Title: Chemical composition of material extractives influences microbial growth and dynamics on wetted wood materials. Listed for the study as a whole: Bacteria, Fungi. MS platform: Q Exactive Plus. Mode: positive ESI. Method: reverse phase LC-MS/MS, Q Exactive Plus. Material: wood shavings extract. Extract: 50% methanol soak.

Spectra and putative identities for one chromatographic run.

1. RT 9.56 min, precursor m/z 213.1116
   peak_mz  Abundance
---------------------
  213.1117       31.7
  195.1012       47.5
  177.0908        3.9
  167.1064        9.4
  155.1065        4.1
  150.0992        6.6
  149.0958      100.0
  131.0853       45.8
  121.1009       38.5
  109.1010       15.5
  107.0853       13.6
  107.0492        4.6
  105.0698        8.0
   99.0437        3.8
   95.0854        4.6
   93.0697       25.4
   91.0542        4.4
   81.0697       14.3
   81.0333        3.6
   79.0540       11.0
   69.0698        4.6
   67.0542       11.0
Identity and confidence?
Composition C11H17O4+; not identified further. Possibly formed in the source. (p = 1.00).
Peak assignments: m/z 67.0542 C5H7+; m/z 69.0698 C5H9+; m/z 79.0540 C6H7+; m/z 81.0697 C6H9+; m/z 91.0542 C7H7+; m/z 93.0697 C7H9+; m/z 95.0854 C7H11+; m/z 105.0698 C8H9+; m/z 107.0492 C7H7O+; m/z 107.0853 C8H11+; m/z 109.1010 C8H13+; m/z 121.1009 C9H13+; m/z 131.0853 C10H11+; m/z 149.0958 C10H13O+; m/z 155.1065 C9H15O2+; m/z 167.1064 C10H15O2+; m/z 195.1012 C11H15O3+; m/z 213.1117 precursor

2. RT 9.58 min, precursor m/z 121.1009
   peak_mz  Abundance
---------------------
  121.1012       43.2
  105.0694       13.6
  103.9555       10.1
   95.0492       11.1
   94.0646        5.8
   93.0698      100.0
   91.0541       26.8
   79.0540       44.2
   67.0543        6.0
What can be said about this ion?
Composition C9H13+; not identified further. (p = 1.00).
Peak assignments: m/z 67.0543 C5H7+; m/z 79.0540 C6H7+; m/z 91.0541 C7H7+; m/z 93.0698 C7H9+; m/z 105.0694 C8H9+; m/z 121.1012 precursor

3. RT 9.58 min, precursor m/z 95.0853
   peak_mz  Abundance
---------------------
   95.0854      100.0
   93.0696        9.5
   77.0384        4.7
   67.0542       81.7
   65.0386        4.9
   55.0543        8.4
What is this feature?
Composition C7H11+; not identified further. (p = 1.00).
Peak assignments: m/z 55.0543 C4H7+; m/z 65.0386 C5H5+; m/z 67.0542 C5H7+; m/z 95.0854 precursor

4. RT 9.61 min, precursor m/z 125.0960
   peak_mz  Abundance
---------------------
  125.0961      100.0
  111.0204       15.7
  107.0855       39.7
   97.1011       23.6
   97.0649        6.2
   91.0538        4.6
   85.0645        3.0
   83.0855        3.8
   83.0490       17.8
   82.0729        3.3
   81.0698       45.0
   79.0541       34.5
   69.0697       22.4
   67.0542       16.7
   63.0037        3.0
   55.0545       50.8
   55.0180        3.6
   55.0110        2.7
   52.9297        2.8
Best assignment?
Composition C8H13O+; not identified further. (p = 1.00).
Peak assignments: m/z 55.0180 C3H3O+; m/z 55.0545 C4H7+; m/z 67.0542 C5H7+; m/z 69.0697 C5H9+; m/z 79.0541 C6H7+; m/z 81.0698 C6H9+; m/z 83.0490 C5H7O+; m/z 83.0855 C6H11+; m/z 85.0645 C5H9O+; m/z 91.0538 C7H7+; m/z 97.0649 C6H9O+; m/z 97.1011 C7H13+; m/z 107.0855 C8H11+; m/z 125.0961 precursor

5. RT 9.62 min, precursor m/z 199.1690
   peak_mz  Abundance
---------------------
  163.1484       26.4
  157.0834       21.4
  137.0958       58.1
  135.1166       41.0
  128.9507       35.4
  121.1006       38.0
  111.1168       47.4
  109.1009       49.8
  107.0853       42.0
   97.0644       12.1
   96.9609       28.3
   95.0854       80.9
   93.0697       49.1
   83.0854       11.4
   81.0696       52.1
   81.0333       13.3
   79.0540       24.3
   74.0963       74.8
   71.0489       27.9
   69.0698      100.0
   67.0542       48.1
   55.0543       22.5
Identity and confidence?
Ion C12H23O2+, likely [M+H]+ of C12H22O2; structure open. (p = 0.90).
Peak assignments: m/z 55.0543 C4H7+; m/z 67.0542 C5H7+; m/z 69.0698 C5H9+; m/z 71.0489 C4H7O+; m/z 79.0540 C6H7+; m/z 81.0333 C5H5O+; m/z 81.0696 C6H9+; m/z 83.0854 C6H11+; m/z 93.0697 C7H9+; m/z 95.0854 C7H11+; m/z 97.0644 C6H9O+; m/z 107.0853 C8H11+; m/z 109.1009 C8H13+; m/z 111.1168 C8H15+; m/z 121.1006 C9H13+; m/z 135.1166 C10H15+; m/z 137.0958 C9H13O+; m/z 163.1484 C12H19+

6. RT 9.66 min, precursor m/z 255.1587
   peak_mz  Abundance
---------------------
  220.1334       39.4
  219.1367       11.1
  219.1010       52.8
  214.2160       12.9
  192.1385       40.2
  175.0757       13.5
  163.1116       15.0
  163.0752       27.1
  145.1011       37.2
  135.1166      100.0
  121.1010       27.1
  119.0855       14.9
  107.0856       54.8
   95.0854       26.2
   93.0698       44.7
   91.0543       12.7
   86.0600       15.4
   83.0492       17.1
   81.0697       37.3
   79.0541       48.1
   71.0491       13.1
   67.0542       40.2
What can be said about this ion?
Ion C14H23O4+, likely [M+H]+ of C14H22O4; structure open. (p = 0.91).
Peak assignments: m/z 67.0542 C5H7+; m/z 71.0491 C4H7O+; m/z 79.0541 C6H7+; m/z 81.0697 C6H9+; m/z 83.0492 C5H7O+; m/z 91.0543 C7H7+; m/z 93.0698 C7H9+; m/z 95.0854 C7H11+; m/z 107.0856 C8H11+; m/z 119.0855 C9H11+; m/z 121.1010 C9H13+; m/z 135.1166 C10H15+; m/z 145.1011 C11H13+; m/z 163.1116 C11H15O+; m/z 175.0757 C11H11O2+; m/z 219.1367 C14H19O2+
Structure candidates for C14H22O4 [M+H]+, most likely first: dimethyl (2E,10E)-dodeca-2,10-dienedioate, COC(=O)C=CCCCCCCC=CC(=O)OC 7%; 10-acetyloxydeca-2,8-dienyl acetate, CC(=O)OCC=CCCCCC=CCOC(C)=O 4%; not listed 89%

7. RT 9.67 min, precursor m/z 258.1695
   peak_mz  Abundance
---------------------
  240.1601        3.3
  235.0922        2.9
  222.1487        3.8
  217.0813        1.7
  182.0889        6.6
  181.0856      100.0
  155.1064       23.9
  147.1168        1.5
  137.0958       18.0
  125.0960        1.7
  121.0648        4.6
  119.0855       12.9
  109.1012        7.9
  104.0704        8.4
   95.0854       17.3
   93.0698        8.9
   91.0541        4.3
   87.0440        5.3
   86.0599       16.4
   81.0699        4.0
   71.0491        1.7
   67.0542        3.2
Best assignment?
Tentative composition C13H24NO4+. (p = 0.76).
Peak assignments: m/z 81.0699 C6H9+; m/z 87.0440 C4H7O2+; m/z 91.0541 C7H7+; m/z 93.0698 C7H9+; m/z 95.0854 C7H11+; m/z 109.1012 C8H13+; m/z 119.0855 C9H11+; m/z 121.0648 C8H9O+; m/z 137.0958 C9H13O+; m/z 155.1064 C9H15O2+; m/z 181.0856 C10H13O3+

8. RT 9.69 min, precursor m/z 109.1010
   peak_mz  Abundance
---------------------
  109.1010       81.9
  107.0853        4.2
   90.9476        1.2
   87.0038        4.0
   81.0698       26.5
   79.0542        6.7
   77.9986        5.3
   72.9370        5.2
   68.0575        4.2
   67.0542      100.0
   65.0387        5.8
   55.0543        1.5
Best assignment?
Composition C8H13+; not identified further. (p = 1.00).
Peak assignments: m/z 65.0387 C5H5+; m/z 67.0542 C5H7+; m/z 79.0542 C6H7+; m/z 81.0698 C6H9+; m/z 109.1010 precursor

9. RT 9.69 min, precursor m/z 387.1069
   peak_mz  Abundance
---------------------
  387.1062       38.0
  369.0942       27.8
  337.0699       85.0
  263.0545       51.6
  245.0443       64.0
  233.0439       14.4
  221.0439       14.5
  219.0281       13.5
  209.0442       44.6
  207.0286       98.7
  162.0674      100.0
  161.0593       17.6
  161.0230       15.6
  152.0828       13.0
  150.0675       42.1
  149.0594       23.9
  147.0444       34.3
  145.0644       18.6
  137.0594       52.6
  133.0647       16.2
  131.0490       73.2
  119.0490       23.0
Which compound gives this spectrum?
Composition C20H19O8+; not identified further. (p = 1.00).
Peak assignments: m/z 119.0490 C8H7O+; m/z 131.0490 C9H7O+; m/z 133.0647 C9H9O+; m/z 137.0594 C8H9O2+; m/z 145.0644 C10H9O+; m/z 147.0444 C9H7O2+; m/z 149.0594 C9H9O2+; m/z 150.0675 C9H10O2+•; m/z 152.0828 C9H12O2+•; m/z 161.0230 C9H5O3+; m/z 161.0593 C10H9O2+; m/z 162.0674 C10H10O2+•; m/z 207.0286 C10H7O5+; m/z 209.0442 C10H9O5+; m/z 219.0281 C11H7O5+; m/z 221.0439 C11H9O5+; m/z 233.0439 C12H9O5+; m/z 245.0443 C13H9O5+; m/z 263.0545 C13H11O6+; m/z 337.0699 C19H13O6+; m/z 387.1062 precursor

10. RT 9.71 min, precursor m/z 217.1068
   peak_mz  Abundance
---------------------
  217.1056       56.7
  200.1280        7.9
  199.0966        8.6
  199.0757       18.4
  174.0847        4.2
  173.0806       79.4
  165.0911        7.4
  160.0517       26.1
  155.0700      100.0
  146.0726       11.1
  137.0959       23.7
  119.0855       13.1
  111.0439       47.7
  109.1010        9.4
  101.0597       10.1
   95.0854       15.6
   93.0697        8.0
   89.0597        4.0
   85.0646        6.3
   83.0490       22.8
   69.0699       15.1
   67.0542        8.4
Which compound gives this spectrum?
Composition C10H17O5+; not identified further. (p = 0.99).
Peak assignments: m/z 67.0542 C5H7+; m/z 69.0699 C5H9+; m/z 83.0490 C5H7O+; m/z 85.0646 C5H9O+; m/z 93.0697 C7H9+; m/z 95.0854 C7H11+; m/z 101.0597 C5H9O2+; m/z 109.1010 C8H13+; m/z 111.0439 C6H7O2+; m/z 119.0855 C9H11+; m/z 137.0959 C9H13O+; m/z 146.0726 C10H10O+•; m/z 155.0700 C8H11O3+; m/z 173.0806 C8H13O4+; m/z 199.0966 C10H15O4+; m/z 217.1056 precursor
Structure candidates, most likely first: Lactone G (AA-DEG), O=C1CCCCC(=O)OCCOCCO1 as [M+H]+ 13%; bis(2-hydroxyethyl) hexanedioate, O=C(CCCCC(=O)OCCO)OCCO as [M+H-H2O]+ 10%; not listed 77%

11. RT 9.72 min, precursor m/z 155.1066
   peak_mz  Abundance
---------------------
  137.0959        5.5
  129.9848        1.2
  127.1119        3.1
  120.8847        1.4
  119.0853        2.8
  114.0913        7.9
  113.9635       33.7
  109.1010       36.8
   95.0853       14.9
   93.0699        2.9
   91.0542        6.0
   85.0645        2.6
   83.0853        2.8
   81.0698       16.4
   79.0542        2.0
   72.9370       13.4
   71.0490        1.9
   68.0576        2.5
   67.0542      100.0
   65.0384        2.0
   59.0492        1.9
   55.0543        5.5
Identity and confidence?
Ion C9H15O2+, likely [M+H]+ of C9H14O2; structure open. (p = 0.90).
Peak assignments: m/z 55.0543 C4H7+; m/z 67.0542 C5H7+; m/z 81.0698 C6H9+; m/z 91.0542 C7H7+; m/z 95.0853 C7H11+; m/z 109.1010 C8H13+; m/z 137.0959 C9H13O+

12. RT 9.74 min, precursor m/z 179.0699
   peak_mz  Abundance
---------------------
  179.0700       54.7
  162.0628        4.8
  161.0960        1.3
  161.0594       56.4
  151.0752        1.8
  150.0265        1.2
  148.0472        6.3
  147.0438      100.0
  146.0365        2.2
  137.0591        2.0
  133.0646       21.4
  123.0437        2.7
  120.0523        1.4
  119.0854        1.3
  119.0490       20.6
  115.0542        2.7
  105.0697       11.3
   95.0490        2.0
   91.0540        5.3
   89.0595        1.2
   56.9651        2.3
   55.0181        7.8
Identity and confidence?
Coniferyl aldehyde, C10H10O3, [M+H]+, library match (level 2). SMILES COc1cc(C=CC=O)ccc1O.
Peak assignments: m/z 55.0181 C3H3O+; m/z 91.0540 C7H7+ benzyl/tropylium; m/z 95.0490 C6H7O+; m/z 105.0697 C8H9+; m/z 115.0542 C9H7+; m/z 119.0490 C8H7O+; m/z 123.0437 C7H7O2+; m/z 133.0646 C9H9O+; m/z 137.0591 C8H9O2+; m/z 147.0438 C9H7O2+ coumaroyl acylium; m/z 151.0752 C9H11O2+; m/z 161.0594 C10H9O2+; m/z 179.0700 precursor

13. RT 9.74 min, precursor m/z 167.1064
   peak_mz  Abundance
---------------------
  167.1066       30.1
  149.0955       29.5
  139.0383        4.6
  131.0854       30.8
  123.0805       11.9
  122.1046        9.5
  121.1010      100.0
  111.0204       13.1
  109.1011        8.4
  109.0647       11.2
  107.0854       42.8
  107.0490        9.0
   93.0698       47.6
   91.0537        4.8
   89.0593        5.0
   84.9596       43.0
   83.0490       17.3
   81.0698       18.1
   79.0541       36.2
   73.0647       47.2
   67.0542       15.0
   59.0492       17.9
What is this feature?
Composition C10H15O2+; not identified further. (p = 1.00).
Peak assignments: m/z 59.0492 C3H7O+; m/z 67.0542 C5H7+; m/z 73.0647 C4H9O+; m/z 79.0541 C6H7+; m/z 81.0698 C6H9+; m/z 83.0490 C5H7O+; m/z 91.0537 C7H7+; m/z 93.0698 C7H9+; m/z 107.0490 C7H7O+; m/z 107.0854 C8H11+; m/z 109.0647 C7H9O+; m/z 109.1011 C8H13+; m/z 121.1010 C9H13+; m/z 123.0805 C8H11O+; m/z 131.0854 C10H11+; m/z 149.0955 C10H13O+; m/z 167.1066 precursor

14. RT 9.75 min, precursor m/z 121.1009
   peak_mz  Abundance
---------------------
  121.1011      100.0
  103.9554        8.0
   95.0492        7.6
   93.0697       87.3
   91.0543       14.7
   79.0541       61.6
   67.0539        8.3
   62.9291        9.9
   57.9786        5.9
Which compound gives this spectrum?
Composition C9H13+; not identified further. (p = 1.00).
Peak assignments: m/z 67.0539 C5H7+; m/z 79.0541 C6H7+; m/z 91.0543 C7H7+; m/z 93.0697 C7H9+; m/z 121.1011 precursor

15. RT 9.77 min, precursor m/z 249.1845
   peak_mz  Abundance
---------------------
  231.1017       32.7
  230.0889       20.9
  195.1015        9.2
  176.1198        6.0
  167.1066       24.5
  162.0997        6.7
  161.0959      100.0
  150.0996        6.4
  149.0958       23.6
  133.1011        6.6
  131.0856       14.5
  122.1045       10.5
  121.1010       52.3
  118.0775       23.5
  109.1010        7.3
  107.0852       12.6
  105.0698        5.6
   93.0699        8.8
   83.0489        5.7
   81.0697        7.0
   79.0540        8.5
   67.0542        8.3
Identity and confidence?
Composition C16H25O2+; not identified further. (p = 0.97).
Peak assignments: m/z 67.0542 C5H7+; m/z 79.0540 C6H7+; m/z 81.0697 C6H9+; m/z 83.0489 C5H7O+; m/z 93.0699 C7H9+; m/z 105.0698 C8H9+; m/z 107.0852 C8H11+; m/z 109.1010 C8H13+; m/z 118.0775 C9H10+•; m/z 121.1010 C9H13+; m/z 131.0856 C10H11+; m/z 133.1011 C10H13+; m/z 149.0958 C10H13O+; m/z 161.0959 C11H13O+; m/z 167.1066 C10H15O2+

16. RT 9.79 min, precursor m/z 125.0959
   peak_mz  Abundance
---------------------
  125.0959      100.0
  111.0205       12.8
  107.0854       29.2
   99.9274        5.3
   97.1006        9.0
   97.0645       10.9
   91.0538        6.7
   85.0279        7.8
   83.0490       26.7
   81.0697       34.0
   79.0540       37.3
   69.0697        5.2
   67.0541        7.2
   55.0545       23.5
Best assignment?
Composition C8H13O+; not identified further. (p = 1.00).
Peak assignments: m/z 55.0545 C4H7+; m/z 67.0541 C5H7+; m/z 69.0697 C5H9+; m/z 79.0540 C6H7+; m/z 81.0697 C6H9+; m/z 83.0490 C5H7O+; m/z 91.0538 C7H7+; m/z 97.0645 C6H9O+; m/z 97.1006 C7H13+; m/z 107.0854 C8H11+; m/z 125.0959 precursor

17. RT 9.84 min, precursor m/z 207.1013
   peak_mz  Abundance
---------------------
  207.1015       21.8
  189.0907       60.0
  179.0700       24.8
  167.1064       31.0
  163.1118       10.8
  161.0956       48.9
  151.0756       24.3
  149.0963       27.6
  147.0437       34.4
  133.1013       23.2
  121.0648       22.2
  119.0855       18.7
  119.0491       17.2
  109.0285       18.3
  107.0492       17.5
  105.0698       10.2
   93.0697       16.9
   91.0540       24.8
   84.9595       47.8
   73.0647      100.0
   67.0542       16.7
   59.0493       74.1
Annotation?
Composition C12H15O3+; not identified further. (p = 0.99).
Peak assignments: m/z 59.0493 C3H7O+; m/z 67.0542 C5H7+; m/z 73.0647 C4H9O+; m/z 91.0540 C7H7+; m/z 93.0697 C7H9+; m/z 105.0698 C8H9+; m/z 107.0492 C7H7O+; m/z 109.0285 C6H5O2+; m/z 119.0491 C8H7O+; m/z 119.0855 C9H11+; m/z 121.0648 C8H9O+; m/z 133.1013 C10H13+; m/z 147.0437 C9H7O2+; m/z 149.0963 C10H13O+; m/z 151.0756 C9H11O2+; m/z 161.0956 C11H13O+; m/z 163.1118 C11H15O+; m/z 179.0700 C10H11O3+; m/z 189.0907 C12H13O2+; m/z 207.1015 precursor

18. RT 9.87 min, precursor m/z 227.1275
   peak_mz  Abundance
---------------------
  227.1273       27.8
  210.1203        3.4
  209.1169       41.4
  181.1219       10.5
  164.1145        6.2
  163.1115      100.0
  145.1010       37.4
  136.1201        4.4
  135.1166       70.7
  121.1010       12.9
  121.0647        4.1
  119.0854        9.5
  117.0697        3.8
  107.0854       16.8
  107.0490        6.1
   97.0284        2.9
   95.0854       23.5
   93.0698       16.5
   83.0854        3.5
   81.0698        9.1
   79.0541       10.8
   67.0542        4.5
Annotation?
Level 3: related to the [M+H]+ ion of Dodecanedioic acid, O=C(O)CCCCCCCCCCC(=O)O, with -H4 (-4.0313 Da). Formula C12H18O4, [M+H]+. The scaffold is a hypothesis.
Peak assignments: m/z 67.0542 C5H7+; m/z 79.0541 C6H7+; m/z 81.0698 C6H9+; m/z 83.0854 C6H11+; m/z 93.0698 C7H9+; m/z 95.0854 C7H11+; m/z 97.0284 C5H5O2+; m/z 107.0490 C7H7O+; m/z 107.0854 C8H11+; m/z 117.0697 C9H9+; m/z 119.0854 C9H11+; m/z 121.0647 C8H9O+; m/z 121.1010 C9H13+; m/z 135.1166 C10H15+; m/z 145.1010 C11H13+; m/z 163.1115 C11H15O+; m/z 181.1219 C11H17O2+; m/z 209.1169 C12H17O3+; m/z 227.1273 precursor

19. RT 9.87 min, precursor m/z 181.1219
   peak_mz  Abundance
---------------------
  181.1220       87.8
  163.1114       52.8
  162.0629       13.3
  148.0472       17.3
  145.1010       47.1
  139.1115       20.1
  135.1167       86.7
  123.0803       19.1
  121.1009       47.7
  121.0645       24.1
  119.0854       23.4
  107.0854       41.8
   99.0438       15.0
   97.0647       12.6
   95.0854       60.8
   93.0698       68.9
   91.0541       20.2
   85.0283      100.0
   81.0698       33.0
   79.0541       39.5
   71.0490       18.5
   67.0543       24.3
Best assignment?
Composition C11H17O2+; not identified further. (p = 1.00).
Peak assignments: m/z 67.0543 C5H7+; m/z 71.0490 C4H7O+; m/z 79.0541 C6H7+; m/z 81.0698 C6H9+; m/z 85.0283 C4H5O2+; m/z 91.0541 C7H7+; m/z 93.0698 C7H9+; m/z 95.0854 C7H11+; m/z 97.0647 C6H9O+; m/z 99.0438 C5H7O2+; m/z 107.0854 C8H11+; m/z 119.0854 C9H11+; m/z 121.0645 C8H9O+; m/z 121.1009 C9H13+; m/z 123.0803 C8H11O+; m/z 135.1167 C10H15+; m/z 139.1115 C9H15O+; m/z 145.1010 C11H13+; m/z 163.1114 C11H15O+; m/z 181.1220 precursor

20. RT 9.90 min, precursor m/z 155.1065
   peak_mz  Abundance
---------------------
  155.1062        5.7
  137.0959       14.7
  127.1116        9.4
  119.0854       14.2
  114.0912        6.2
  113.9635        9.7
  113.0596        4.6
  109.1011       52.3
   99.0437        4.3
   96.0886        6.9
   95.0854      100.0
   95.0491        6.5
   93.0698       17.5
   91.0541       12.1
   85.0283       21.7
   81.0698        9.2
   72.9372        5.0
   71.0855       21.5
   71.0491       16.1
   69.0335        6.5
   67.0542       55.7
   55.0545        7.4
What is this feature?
Composition C9H15O2+; not identified further. (p = 1.00).
Peak assignments: m/z 55.0545 C4H7+; m/z 67.0542 C5H7+; m/z 69.0335 C4H5O+; m/z 71.0491 C4H7O+; m/z 71.0855 C5H11+; m/z 81.0698 C6H9+; m/z 85.0283 C4H5O2+; m/z 91.0541 C7H7+; m/z 93.0698 C7H9+; m/z 95.0491 C6H7O+; m/z 95.0854 C7H11+; m/z 99.0437 C5H7O2+; m/z 109.1011 C8H13+; m/z 113.0596 C6H9O2+; m/z 119.0854 C9H11+; m/z 127.1116 C8H15O+; m/z 137.0959 C9H13O+; m/z 155.1062 precursor

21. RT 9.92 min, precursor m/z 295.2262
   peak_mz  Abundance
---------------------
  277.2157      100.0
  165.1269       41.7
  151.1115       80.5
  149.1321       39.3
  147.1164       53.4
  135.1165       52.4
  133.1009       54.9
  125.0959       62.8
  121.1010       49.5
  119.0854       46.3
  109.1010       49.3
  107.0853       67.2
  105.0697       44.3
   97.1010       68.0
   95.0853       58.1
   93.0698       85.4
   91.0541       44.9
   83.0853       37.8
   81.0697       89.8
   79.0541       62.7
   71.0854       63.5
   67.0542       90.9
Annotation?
Composition C18H31O3+; not identified further. (p = 1.00).
Peak assignments: m/z 67.0542 C5H7+; m/z 71.0854 C5H11+; m/z 79.0541 C6H7+; m/z 81.0697 C6H9+; m/z 83.0853 C6H11+; m/z 91.0541 C7H7+; m/z 93.0698 C7H9+; m/z 95.0853 C7H11+; m/z 97.1010 C7H13+; m/z 105.0697 C8H9+; m/z 107.0853 C8H11+; m/z 109.1010 C8H13+; m/z 119.0854 C9H11+; m/z 121.1010 C9H13+; m/z 125.0959 C8H13O+; m/z 133.1009 C10H13+; m/z 135.1165 C10H15+; m/z 147.1164 C11H15+; m/z 149.1321 C11H17+; m/z 151.1115 C10H15O+; m/z 165.1269 C11H17O+; m/z 277.2157 C18H29O2+

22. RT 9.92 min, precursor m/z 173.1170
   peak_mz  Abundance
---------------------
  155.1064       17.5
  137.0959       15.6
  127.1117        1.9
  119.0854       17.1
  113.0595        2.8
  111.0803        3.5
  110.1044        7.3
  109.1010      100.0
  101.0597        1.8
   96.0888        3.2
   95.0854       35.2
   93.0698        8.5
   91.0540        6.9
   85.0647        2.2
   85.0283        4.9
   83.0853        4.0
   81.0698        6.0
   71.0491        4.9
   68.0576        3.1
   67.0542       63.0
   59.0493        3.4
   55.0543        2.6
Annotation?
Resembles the [M+H]+ spectrum of FA 9:2 (m/z 155.1067); the precursor differs by +H2O. Ion formula C9H17O3+. Most simply water added: a hydrated form, or a less dehydrated ion of the same compound, position undetermined. The formula is firmer than the structure.
Peak assignments: m/z 55.0543 C4H7+; m/z 59.0493 C3H7O+; m/z 67.0542 C5H7+; m/z 71.0491 C4H7O+; m/z 81.0698 C6H9+; m/z 83.0853 C6H11+; m/z 85.0647 C5H9O+; m/z 91.0540 C7H7+; m/z 93.0698 C7H9+; m/z 95.0854 C7H11+; m/z 109.1010 C8H13+; m/z 111.0803 C7H11O+; m/z 113.0595 C6H9O2+; m/z 119.0854 C9H11+; m/z 127.1117 C8H15O+; m/z 137.0959 C9H13O+; m/z 155.1064 C9H15O2+

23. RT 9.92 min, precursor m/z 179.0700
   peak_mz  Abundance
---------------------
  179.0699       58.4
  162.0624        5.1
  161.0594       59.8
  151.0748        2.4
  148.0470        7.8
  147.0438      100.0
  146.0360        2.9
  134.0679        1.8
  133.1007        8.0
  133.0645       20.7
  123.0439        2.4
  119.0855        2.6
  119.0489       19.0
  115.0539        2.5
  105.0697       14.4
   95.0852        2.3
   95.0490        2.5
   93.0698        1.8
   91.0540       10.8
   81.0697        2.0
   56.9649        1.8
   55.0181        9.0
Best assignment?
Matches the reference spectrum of Coniferyl aldehyde. Formula C10H10O3, ion [M+H]+, structure COc1cc(C=CC=O)ccc1O.
Peak assignments: m/z 55.0181 C3H3O+; m/z 91.0540 C7H7+ benzyl/tropylium; m/z 95.0490 C6H7O+; m/z 105.0697 C8H9+; m/z 115.0539 C9H7+; m/z 119.0489 C8H7O+; m/z 123.0439 C7H7O2+; m/z 133.0645 C9H9O+; m/z 147.0438 C9H7O2+ coumaroyl acylium; m/z 151.0748 C9H11O2+; m/z 161.0594 C10H9O2+; m/z 179.0699 precursor

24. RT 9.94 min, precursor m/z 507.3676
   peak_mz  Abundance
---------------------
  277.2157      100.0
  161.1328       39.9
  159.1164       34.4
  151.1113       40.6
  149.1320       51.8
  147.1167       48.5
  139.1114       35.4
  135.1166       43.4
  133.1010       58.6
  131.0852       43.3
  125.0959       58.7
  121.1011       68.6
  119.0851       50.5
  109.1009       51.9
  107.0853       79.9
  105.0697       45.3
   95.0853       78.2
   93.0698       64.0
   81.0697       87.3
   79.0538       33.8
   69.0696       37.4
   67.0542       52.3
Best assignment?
Composition C30H51O6+; not identified further. (p = 0.98).
Peak assignments: m/z 67.0542 C5H7+; m/z 69.0696 C5H9+; m/z 79.0538 C6H7+; m/z 81.0697 C6H9+; m/z 93.0698 C7H9+; m/z 95.0853 C7H11+; m/z 105.0697 C8H9+; m/z 107.0853 C8H11+; m/z 109.1009 C8H13+; m/z 119.0851 C9H11+; m/z 121.1011 C9H13+; m/z 125.0959 C8H13O+; m/z 131.0852 C10H11+; m/z 133.1010 C10H13+; m/z 135.1166 C10H15+; m/z 139.1114 C9H15O+; m/z 147.1167 C11H15+; m/z 149.1320 C11H17+; m/z 151.1113 C10H15O+; m/z 159.1164 C12H15+; m/z 161.1328 C12H17+; m/z 277.2157 C18H29O2+

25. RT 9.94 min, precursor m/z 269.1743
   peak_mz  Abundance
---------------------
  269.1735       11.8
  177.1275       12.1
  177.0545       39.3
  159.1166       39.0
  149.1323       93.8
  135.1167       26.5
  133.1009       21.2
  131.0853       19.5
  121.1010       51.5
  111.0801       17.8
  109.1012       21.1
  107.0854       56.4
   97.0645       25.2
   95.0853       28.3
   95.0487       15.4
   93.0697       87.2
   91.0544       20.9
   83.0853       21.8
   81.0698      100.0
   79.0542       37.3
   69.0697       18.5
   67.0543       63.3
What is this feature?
Composition C15H25O4+; not identified further. (p = 1.00).
Peak assignments: m/z 67.0543 C5H7+; m/z 69.0697 C5H9+; m/z 79.0542 C6H7+; m/z 81.0698 C6H9+; m/z 83.0853 C6H11+; m/z 91.0544 C7H7+; m/z 93.0697 C7H9+; m/z 95.0487 C6H7O+; m/z 95.0853 C7H11+; m/z 97.0645 C6H9O+; m/z 107.0854 C8H11+; m/z 109.1012 C8H13+; m/z 111.0801 C7H11O+; m/z 121.1010 C9H13+; m/z 131.0853 C10H11+; m/z 133.1009 C10H13+; m/z 135.1167 C10H15+; m/z 149.1323 C11H17+; m/z 159.1166 C12H15+; m/z 177.1275 C12H17O+; m/z 269.1735 precursor
